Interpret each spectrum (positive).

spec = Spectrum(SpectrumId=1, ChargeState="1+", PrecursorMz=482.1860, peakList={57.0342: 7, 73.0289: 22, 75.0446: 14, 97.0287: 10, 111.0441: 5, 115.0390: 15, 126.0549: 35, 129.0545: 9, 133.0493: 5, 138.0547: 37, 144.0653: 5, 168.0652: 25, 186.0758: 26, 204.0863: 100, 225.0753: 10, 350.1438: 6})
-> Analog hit: Glycan Le-A Trisaccharide | CC(=O)NC1C(O)OC(CO)C(OC2OC(C)C(O)C(O)C2O)C1OC1OC(CO)C(O)C(O)C1O | [M+H-H2O]+ | delta -30.0106 | -CH2O. 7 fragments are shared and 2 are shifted. That gives C19H32NO13+. The scaffold is a hypothesis. tR 5.2 min.
Assigned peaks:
- 97.0287 C5H5O2+
- 111.0441 C6H7O2+
- 115.0390 C5H7O3+
- 126.0549 C6H8NO2+
- 138.0547 C7H8NO2+
- 144.0653 C6H10NO3+
- 168.0652 C8H10NO3+
- 186.0758 C8H12NO4+
- 204.0863 C8H14NO5+

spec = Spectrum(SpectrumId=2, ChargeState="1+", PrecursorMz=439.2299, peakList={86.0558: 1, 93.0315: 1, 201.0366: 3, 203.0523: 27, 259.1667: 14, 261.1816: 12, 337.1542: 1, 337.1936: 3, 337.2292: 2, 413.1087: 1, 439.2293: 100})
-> C21H36NaO8+; most likely C21H36O8 as [M+Na]+. No structure assigned. Likely class: Prenol lipids. tR 5.0 min.
Assigned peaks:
- 93.0315 C4H6NaO+
- 201.0366 C6H10NaO6+
- 203.0523 C6H12NaO6+
- 259.1667 C15H24NaO2+
- 261.1816 C15H26NaO2+
- 439.2293 C21H36NaO8+ (precursor)

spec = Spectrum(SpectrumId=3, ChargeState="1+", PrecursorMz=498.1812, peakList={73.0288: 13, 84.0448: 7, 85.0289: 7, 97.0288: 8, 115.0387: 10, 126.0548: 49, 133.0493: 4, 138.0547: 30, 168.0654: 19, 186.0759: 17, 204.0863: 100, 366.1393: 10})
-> Composition C19H32NO14+; not identified further. Likely class: Organooxygen compounds. tR 5.1 min.
Assigned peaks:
- 73.0288 C3H5O2+
- 84.0448 C4H6NO+
- 85.0289 C4H5O2+
- 97.0288 C5H5O2+
- 115.0387 C5H7O3+
- 126.0548 C6H8NO2+
- 133.0493 C5H9O4+
- 138.0547 C7H8NO2+
- 168.0654 C8H10NO3+
- 186.0759 C8H12NO4+
- 204.0863 C8H14NO5+
- 366.1393 C14H24NO10+

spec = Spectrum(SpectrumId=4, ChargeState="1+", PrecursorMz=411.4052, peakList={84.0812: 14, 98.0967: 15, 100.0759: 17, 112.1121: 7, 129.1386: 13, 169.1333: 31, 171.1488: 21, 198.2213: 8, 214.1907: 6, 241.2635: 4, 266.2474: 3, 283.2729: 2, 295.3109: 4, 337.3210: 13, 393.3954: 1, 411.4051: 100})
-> C24H51N4O+; most likely C24H50N4O as [M+H]+. No structure assigned. tR 4.9 min.
Assigned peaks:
- 84.0812 C5H10N+
- 98.0967 C6H12N+
- 100.0759 C5H10NO+
- 112.1121 C7H14N+
- 129.1386 C7H17N2+
- 169.1333 C9H17N2O+
- 171.1488 C9H19N2O+
- 198.2213 C13H28N+
- 214.1907 C11H24N3O+
- 241.2635 C15H33N2+
- 266.2474 C17H32NO+
- 283.2729 C17H35N2O+
- 295.3109 C19H39N2+
- 337.3210 C21H41N2O+ (C3H10N2 lost)
- 393.3954 C24H49N4+ (H2O lost)
- 411.4051 C24H51N4O+ (precursor)
Candidates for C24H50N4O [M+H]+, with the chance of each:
- 8-undecyl-1,5,9,13-tetrazacycloheptadecan-6-one, CCCCCCCCCCCC1CC(=O)NCCCNCCCCNCCCN1 24%
- none of these 76%

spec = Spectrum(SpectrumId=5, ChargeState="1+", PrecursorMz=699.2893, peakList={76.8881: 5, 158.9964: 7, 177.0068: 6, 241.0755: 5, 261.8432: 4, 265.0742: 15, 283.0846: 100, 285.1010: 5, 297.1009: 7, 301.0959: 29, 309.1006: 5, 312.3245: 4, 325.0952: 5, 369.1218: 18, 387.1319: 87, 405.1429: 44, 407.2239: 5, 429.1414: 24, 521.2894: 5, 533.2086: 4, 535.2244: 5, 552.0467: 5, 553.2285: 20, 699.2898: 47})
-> Unassigned. tR 4.9 min.

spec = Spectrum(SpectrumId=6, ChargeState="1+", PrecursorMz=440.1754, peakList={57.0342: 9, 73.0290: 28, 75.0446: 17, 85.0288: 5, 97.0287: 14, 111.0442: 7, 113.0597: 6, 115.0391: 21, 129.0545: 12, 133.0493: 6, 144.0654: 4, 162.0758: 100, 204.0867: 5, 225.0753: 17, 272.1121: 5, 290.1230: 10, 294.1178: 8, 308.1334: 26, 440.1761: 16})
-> Composition C17H30NO12+; not identified further. Likely class: Organooxygen compounds. tR 5.3 min.
Assigned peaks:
- 57.0342 C3H5O+
- 73.0290 C3H5O2+
- 75.0446 C3H7O2+
- 85.0288 C4H5O2+
- 97.0287 C5H5O2+
- 111.0442 C6H7O2+
- 113.0597 C6H9O2+
- 115.0391 C5H7O3+
- 129.0545 C6H9O3+
- 133.0493 C5H9O4+
- 144.0654 C6H10NO3+
- 162.0758 C6H12NO4+
- 204.0867 C8H14NO5+
- 225.0753 C11H13O5+
- 272.1121 C12H18NO6+
- 290.1230 C12H20NO7+
- 294.1178 C11H20NO8+
- 308.1334 C12H22NO8+
- 440.1761 C17H30NO12+ (precursor)

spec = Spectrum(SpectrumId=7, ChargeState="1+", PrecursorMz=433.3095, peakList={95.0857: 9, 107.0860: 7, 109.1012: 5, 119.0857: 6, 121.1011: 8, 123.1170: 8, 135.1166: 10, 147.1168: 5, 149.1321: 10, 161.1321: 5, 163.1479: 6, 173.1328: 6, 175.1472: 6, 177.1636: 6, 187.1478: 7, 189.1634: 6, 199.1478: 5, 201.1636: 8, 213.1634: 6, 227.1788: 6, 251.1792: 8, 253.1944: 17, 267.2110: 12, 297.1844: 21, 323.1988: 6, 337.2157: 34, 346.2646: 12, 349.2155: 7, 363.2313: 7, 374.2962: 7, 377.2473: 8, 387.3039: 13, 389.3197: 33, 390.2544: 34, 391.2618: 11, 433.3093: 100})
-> Best ion formula, uncertain: C30H41O2+. tR 5.4 min.
Assigned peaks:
- 95.0857 C7H11+
- 107.0860 C8H11+
- 109.1012 C8H13+
- 119.0857 C9H11+
- 121.1011 C9H13+
- 123.1170 C9H15+
- 135.1166 C10H15+
- 147.1168 C11H15+
- 149.1321 C11H17+
- 161.1321 C12H17+
- 163.1479 C12H19+
- 173.1328 C13H17+
- 175.1472 C13H19+
- 177.1636 C13H21+
- 187.1478 C14H19+
- 189.1634 C14H21+
- 199.1478 C15H19+
- 201.1636 C15H21+
- 213.1634 C16H21+
- 227.1788 C17H23+
- 251.1792 C19H23+
- 253.1944 C19H25+
- 267.2110 C20H27+
- 297.1844 C20H25O2+
- 323.1988 C22H27O2+
- 337.2157 C23H29O2+ (C7H12 lost)
- 346.2646 C26H34+•
- 349.2155 C24H29O2+ (C6H12 lost)
- 363.2313 C25H31O2+ (C5H10 lost)
- 374.2962 C28H38+•
- 377.2473 C26H33O2+ (C4H8 lost)
- 387.3039 C29H39+ (CH2O2 lost)
- 389.3197 C29H41+ (CO2 lost)
- 390.2544 C27H34O2+•
- 391.2618 C27H35O2+ (C3H6 lost)
- 433.3093 C30H41O2+ (precursor)

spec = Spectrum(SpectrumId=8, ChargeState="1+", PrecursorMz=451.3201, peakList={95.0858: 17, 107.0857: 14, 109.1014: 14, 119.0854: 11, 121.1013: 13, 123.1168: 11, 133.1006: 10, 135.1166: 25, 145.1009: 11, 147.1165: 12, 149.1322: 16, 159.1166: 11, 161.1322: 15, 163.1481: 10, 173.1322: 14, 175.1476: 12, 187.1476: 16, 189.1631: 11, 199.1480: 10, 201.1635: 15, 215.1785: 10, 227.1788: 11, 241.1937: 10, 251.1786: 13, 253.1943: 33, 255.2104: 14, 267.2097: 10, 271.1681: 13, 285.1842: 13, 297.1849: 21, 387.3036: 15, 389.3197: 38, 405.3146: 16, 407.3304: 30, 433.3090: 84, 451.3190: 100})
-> Composition C30H43O3+; not identified further. tR 5.0 min.
Assigned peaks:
- 95.0858 C7H11+
- 107.0857 C8H11+
- 109.1014 C8H13+
- 119.0854 C9H11+
- 121.1013 C9H13+
- 123.1168 C9H15+
- 133.1006 C10H13+
- 135.1166 C10H15+
- 145.1009 C11H13+
- 147.1165 C11H15+
- 149.1322 C11H17+
- 159.1166 C12H15+
- 161.1322 C12H17+
- 163.1481 C12H19+
- 173.1322 C13H17+
- 175.1476 C13H19+
- 187.1476 C14H19+
- 189.1631 C14H21+
- 199.1480 C15H19+
- 201.1635 C15H21+
- 215.1785 C16H23+
- 227.1788 C17H23+
- 241.1937 C18H25+
- 251.1786 C19H23+
- 253.1943 C19H25+
- 255.2104 C19H27+
- 267.2097 C20H27+
- 271.1681 C18H23O2+
- 285.1842 C19H25O2+
- 297.1849 C20H25O2+
- 387.3036 C29H39+ (CH2O2 + H2O lost)
- 389.3197 C29H41+ (CH2O3 lost)
- 405.3146 C29H41O+ (CH2O2 lost)
- 407.3304 C29H43O+ (CO2 lost)
- 433.3090 C30H41O2+ (H2O lost)
- 451.3190 C30H43O3+ (precursor)

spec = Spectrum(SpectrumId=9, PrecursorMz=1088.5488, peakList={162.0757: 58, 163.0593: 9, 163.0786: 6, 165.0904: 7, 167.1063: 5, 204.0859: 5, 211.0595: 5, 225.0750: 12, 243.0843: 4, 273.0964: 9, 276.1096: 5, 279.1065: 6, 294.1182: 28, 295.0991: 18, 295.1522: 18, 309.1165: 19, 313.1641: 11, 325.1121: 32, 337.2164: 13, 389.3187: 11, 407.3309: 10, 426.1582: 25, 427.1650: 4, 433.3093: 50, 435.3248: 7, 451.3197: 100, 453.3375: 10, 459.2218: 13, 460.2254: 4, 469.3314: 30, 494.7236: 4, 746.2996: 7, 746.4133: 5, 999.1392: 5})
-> No confident match or formula. tR 5.0 min.

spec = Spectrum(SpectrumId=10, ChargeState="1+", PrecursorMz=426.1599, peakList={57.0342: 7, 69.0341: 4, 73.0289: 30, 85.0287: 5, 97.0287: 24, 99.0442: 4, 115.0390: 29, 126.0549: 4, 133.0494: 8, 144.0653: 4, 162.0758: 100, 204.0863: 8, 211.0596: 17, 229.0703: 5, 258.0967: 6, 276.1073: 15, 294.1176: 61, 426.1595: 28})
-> Composition C16H28NO12+; not identified further. tR 5.2 min.
Assigned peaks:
- 57.0342 C3H5O+
- 69.0341 C4H5O+
- 73.0289 C3H5O2+
- 85.0287 C4H5O2+
- 97.0287 C5H5O2+
- 99.0442 C5H7O2+
- 115.0390 C5H7O3+
- 126.0549 C6H8NO2+
- 133.0494 C5H9O4+
- 144.0653 C6H10NO3+
- 162.0758 C6H12NO4+
- 204.0863 C8H14NO5+
- 211.0596 C10H11O5+
- 229.0703 C10H13O6+
- 258.0967 C11H16NO6+
- 276.1073 C11H18NO7+
- 294.1176 C11H20NO8+
- 426.1595 C16H28NO12+ (precursor)

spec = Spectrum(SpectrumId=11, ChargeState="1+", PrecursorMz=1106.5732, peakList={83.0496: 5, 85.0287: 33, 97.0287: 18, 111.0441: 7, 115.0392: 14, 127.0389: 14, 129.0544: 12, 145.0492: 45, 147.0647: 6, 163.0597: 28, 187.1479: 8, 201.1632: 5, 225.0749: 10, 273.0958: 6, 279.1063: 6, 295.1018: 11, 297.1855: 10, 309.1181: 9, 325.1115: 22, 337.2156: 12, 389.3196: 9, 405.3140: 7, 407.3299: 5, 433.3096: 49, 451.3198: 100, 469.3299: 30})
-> C53H88NO23+; most likely C53H84O23 as [M+NH4]+. No structure assigned. tR 5.0 min.
Assigned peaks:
- 83.0496 C5H7O+
- 85.0287 C4H5O2+
- 97.0287 C5H5O2+
- 111.0441 C6H7O2+
- 115.0392 C5H7O3+
- 127.0389 C6H7O3+
- 129.0544 C6H9O3+
- 145.0492 C6H9O4+
- 147.0647 C6H11O4+
- 163.0597 C6H11O5+
- 187.1479 C14H19+
- 201.1632 C15H21+
- 225.0749 C11H13O5+
- 273.0958 C12H17O7+
- 279.1063 C11H19O8+
- 295.1018 C11H19O9+
- 297.1855 C20H25O2+
- 309.1181 C12H21O9+
- 325.1115 C12H21O10+
- 337.2156 C23H29O2+
- 389.3196 C29H41+
- 405.3140 C29H41O+
- 407.3299 C29H43O+
- 433.3096 C30H41O2+
- 451.3198 C30H43O3+
- 469.3299 C30H45O4+

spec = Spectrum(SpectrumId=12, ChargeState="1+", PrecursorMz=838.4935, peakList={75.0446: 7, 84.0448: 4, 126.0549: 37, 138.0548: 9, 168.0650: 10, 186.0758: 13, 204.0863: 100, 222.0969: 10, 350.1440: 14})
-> Composition C44H72NO14+; not identified further. tR 5.3 min.
Assigned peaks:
- 75.0446 C3H7O2+
- 84.0448 C4H6NO+
- 126.0549 C6H8NO2+
- 138.0548 C7H8NO2+
- 168.0650 C8H10NO3+
- 186.0758 C8H12NO4+
- 204.0863 C8H14NO5+
- 222.0969 C8H16NO6+
- 350.1440 C14H24NO9+

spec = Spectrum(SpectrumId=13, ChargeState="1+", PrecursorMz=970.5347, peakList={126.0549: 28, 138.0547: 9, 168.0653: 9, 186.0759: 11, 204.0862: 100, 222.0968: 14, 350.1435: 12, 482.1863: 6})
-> Composition C49H80NO18+; not identified further. tR 5.2 min.
Assigned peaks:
- 126.0549 C6H8NO2+
- 138.0547 C7H8NO2+
- 168.0653 C8H10NO3+
- 186.0759 C8H12NO4+
- 204.0862 C8H14NO5+
- 222.0968 C8H16NO6+
- 350.1435 C14H24NO9+
- 482.1863 C19H32NO13+

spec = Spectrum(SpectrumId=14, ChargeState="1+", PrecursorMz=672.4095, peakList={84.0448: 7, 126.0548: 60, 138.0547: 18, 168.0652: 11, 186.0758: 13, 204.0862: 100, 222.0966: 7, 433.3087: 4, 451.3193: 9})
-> C38H58NO9+; most likely C38H57NO9 as [M+H]+. No structure assigned. tR 5.3 min.
Assigned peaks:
- 84.0448 C4H6NO+
- 126.0548 C6H8NO2+
- 138.0547 C7H8NO2+
- 168.0652 C8H10NO3+
- 186.0758 C8H12NO4+
- 204.0862 C8H14NO5+
- 222.0966 C8H16NO6+
- 433.3087 C30H41O2+
- 451.3193 C30H43O3+

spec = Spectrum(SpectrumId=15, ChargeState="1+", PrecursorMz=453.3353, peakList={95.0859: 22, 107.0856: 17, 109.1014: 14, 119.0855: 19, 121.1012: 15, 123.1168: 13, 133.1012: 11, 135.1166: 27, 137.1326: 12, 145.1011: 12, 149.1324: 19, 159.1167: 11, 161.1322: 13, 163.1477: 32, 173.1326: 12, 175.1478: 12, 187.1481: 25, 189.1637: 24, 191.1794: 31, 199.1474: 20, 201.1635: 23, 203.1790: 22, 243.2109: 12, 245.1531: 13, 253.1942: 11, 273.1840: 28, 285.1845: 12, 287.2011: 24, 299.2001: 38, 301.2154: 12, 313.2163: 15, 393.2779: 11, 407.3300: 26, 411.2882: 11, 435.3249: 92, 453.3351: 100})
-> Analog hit: Maslinic acid | CC1(C)CCC2(C(=O)O)CCC3(C)C(=CCC4C5(C)CC(O)C(O)C(C)(C)C5CCC43C)C2C1 | [M+H-H2O]+ | delta -2.0157 | -H2. (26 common, 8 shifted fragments) Ion formula C30H45O3+. The formula is firmer than the structure. tR 5.2 min.
Assigned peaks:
- 95.0859 C7H11+
- 107.0856 C8H11+
- 109.1014 C8H13+
- 119.0855 C9H11+
- 121.1012 C9H13+
- 123.1168 C9H15+
- 133.1012 C10H13+
- 135.1166 C10H15+
- 145.1011 C11H13+
- 149.1324 C11H17+
- 159.1167 C12H15+
- 161.1322 C12H17+
- 163.1477 C12H19+
- 173.1326 C13H17+
- 175.1478 C13H19+
- 187.1481 C14H19+
- 189.1637 C14H21+
- 191.1794 C14H23+
- 199.1474 C15H19+
- 201.1635 C15H21+
- 203.1790 C15H23+
- 243.2109 C18H27+
- 253.1942 C19H25+
- 273.1840 C18H25O2+
- 285.1845 C19H25O2+
- 287.2011 C19H27O2+
- 299.2001 C20H27O2+
- 301.2154 C20H29O2+
- 313.2163 C21H29O2+
- 407.3300 C29H43O+ (CH2O2 lost)
- 435.3249 C30H43O2+ (H2O lost)
- 453.3351 C30H45O3+ (precursor)

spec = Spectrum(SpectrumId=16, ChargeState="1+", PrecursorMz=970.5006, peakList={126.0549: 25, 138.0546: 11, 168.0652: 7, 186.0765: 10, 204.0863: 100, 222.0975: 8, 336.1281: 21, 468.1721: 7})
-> Composition C48H76NO19+; not identified further. tR 5.0 min.
Assigned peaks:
- 126.0549 C6H8NO2+
- 138.0546 C7H8NO2+
- 168.0652 C8H10NO3+
- 186.0765 C8H12NO4+
- 204.0863 C8H14NO5+
- 222.0975 C8H16NO6+
- 336.1281 C13H22NO9+

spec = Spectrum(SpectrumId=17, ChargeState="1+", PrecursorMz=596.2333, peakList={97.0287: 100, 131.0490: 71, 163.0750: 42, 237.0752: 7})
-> Composition C28H38NO13+; not identified further. tR 4.9 min.
Assigned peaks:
- 97.0287 C5H5O2+
- 131.0490 C9H7O+
- 163.0750 C10H11O2+
- 237.0752 C12H13O5+

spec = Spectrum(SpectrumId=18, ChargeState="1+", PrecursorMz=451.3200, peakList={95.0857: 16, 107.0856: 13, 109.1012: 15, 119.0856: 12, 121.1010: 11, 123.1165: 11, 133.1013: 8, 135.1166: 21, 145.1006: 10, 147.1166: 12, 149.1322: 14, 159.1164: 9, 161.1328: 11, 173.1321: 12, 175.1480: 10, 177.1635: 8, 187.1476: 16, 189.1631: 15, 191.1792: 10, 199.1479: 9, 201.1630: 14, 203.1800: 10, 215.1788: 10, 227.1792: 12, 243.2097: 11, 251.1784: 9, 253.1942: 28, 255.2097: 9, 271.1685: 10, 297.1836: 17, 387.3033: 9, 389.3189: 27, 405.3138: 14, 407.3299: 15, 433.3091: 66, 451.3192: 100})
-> Composition C30H43O3+; not identified further. tR 5.4 min.
Assigned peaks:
- 95.0857 C7H11+
- 107.0856 C8H11+
- 109.1012 C8H13+
- 119.0856 C9H11+
- 121.1010 C9H13+
- 123.1165 C9H15+
- 133.1013 C10H13+
- 135.1166 C10H15+
- 145.1006 C11H13+
- 147.1166 C11H15+
- 149.1322 C11H17+
- 159.1164 C12H15+
- 161.1328 C12H17+
- 173.1321 C13H17+
- 175.1480 C13H19+
- 177.1635 C13H21+
- 187.1476 C14H19+
- 189.1631 C14H21+
- 191.1792 C14H23+
- 199.1479 C15H19+
- 201.1630 C15H21+
- 203.1800 C15H23+
- 215.1788 C16H23+
- 227.1792 C17H23+
- 243.2097 C18H27+
- 251.1784 C19H23+
- 253.1942 C19H25+
- 255.2097 C19H27+
- 271.1685 C18H23O2+
- 297.1836 C20H25O2+
- 387.3033 C29H39+ (CH2O2 + H2O lost)
- 389.3189 C29H41+ (CH2O3 lost)
- 405.3138 C29H41O+ (CH2O2 lost)
- 407.3299 C29H43O+ (CO2 lost)
- 433.3091 C30H41O2+ (H2O lost)
- 451.3192 C30H43O3+ (precursor)

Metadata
Organism or sample type: Albizia julibrissin
Mass spectrometer: Orbitrap Fusion
Run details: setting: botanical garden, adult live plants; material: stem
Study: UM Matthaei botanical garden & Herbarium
Tags: Plant peptides
